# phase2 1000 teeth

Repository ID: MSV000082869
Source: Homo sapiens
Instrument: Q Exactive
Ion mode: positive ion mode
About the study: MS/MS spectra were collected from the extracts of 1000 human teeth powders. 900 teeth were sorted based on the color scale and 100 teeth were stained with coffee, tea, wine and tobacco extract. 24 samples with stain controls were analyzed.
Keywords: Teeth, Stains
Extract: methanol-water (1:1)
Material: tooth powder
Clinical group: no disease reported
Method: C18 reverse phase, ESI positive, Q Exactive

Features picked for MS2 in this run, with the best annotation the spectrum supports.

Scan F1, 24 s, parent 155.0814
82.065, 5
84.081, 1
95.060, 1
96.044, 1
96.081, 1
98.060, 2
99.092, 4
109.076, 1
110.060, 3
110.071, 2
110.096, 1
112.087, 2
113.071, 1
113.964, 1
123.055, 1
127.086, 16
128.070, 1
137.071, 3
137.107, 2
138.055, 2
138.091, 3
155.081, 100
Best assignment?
Ion formula C7H11N2O2+; adduct and structure open. Class: Carboxylic acids and derivatives. Estimated probability 1.00.
Assigned peaks: m/z 82.065 C5H8N+ (C2H3NO2 lost); m/z 84.081 C5H10N+ (C2HNO2 lost); m/z 95.060 C5H7N2+ (C2H4O2 lost); m/z 96.044 C5H6NO+ (C2H5NO lost); m/z 96.081 C6H10N+ (CHNO2 lost); m/z 98.060 C5H8NO+ (C2H3NO lost); m/z 99.092 C5H11N2+ (C2O2 lost); m/z 109.076 C6H9N2+ (CH2O2 lost); m/z 110.060 C6H8NO+ (CH3NO lost); m/z 113.071 C5H9N2O+ (C2H2O lost); m/z 123.055 C6H7N2O+ (CH4O lost); m/z 127.086 C6H11N2O+ (CO lost); m/z 128.070 C6H10NO2+ (HCN lost); m/z 137.071 C7H9N2O+ (H2O lost); m/z 138.055 C7H8NO2+ (NH3 lost); m/z 155.081 precursor

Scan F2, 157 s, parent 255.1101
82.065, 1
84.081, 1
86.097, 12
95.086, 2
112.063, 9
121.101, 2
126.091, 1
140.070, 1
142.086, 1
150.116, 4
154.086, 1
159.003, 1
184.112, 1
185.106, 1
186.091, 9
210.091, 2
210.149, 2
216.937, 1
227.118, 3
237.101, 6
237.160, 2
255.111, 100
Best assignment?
Ion formula C13H16N2NaO2+; adduct and structure open. Another ion of the same compound would help confirm this. Estimated probability 0.98.
Assigned peaks: m/z 82.065 C5H8N+; m/z 84.081 C5H10N+; m/z 86.097 C5H12N+; m/z 95.086 C7H11+; m/z 121.101 C9H13+; m/z 126.091 C7H12NO+; m/z 142.086 C7H12NO2+; m/z 150.116 C9H14N2+•; m/z 154.086 C8H12NO2+; m/z 184.112 C13H14N+ (H2NNaO2 lost); m/z 186.091 C12H12NO+ (CH4NNaO lost); m/z 255.111 precursor

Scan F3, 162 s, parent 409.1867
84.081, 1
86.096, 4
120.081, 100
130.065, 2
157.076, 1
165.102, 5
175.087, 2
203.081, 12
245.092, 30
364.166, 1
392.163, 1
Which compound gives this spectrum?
Level 3: related to the [M+H]+ ion of H-phe-trp-oh, NC(Cc1ccccc1)C(=O)NC(Cc1c[nH]c2ccccc12)C(=O)O, with +C2H3NO (+57.0215 Da). That gives C22H24N4O4 ([M+H]+). Treat the relationship as a lead only.
Assigned peaks: m/z 84.081 C5H10N+; m/z 86.096 C5H12N+; m/z 120.081 C8H10N+; m/z 130.065 C9H8N+; m/z 175.087 C10H11N2O+; m/z 203.081 C11H11N2O2+; m/z 245.092 C13H13N2O3+

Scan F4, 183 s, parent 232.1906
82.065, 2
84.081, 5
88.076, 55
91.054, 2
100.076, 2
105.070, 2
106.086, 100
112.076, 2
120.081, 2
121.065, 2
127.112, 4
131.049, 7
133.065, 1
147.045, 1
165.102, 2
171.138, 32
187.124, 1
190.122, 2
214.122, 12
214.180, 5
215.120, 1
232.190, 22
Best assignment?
Ion formula C12H26NO3+; adduct and structure open. Class: Fatty Acyls. Estimated probability 1.00.
Assigned peaks: m/z 84.081 C5H10N+; m/z 88.076 C4H10NO+; m/z 106.086 C4H12NO2+; m/z 127.112 C8H15O+; m/z 171.138 C10H19O2+ (C2H7NO lost); m/z 214.180 C12H24NO2+ (H2O lost); m/z 232.190 precursor

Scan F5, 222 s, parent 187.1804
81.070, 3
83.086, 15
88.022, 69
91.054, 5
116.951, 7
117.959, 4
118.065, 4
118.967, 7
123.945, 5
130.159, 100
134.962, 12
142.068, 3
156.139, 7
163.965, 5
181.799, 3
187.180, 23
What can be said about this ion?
Ion C10H23N2O+, likely [M+H]+ of C10H22N2O; structure open. Estimated probability 0.98.
Possible structures for C10H22N2O [M+H]+ (probability): 1,1-dibutyl-3-methylurea, CCCCN(CCCC)C(=O)NC 13%; something else 87%
Assigned peaks: m/z 83.086 C6H11+; m/z 91.054 C7H7+ (C3H16N2O lost); m/z 130.159 C8H20N+ (C2H3NO lost); m/z 156.139 C9H18NO+ (CH5N lost); m/z 187.180 precursor
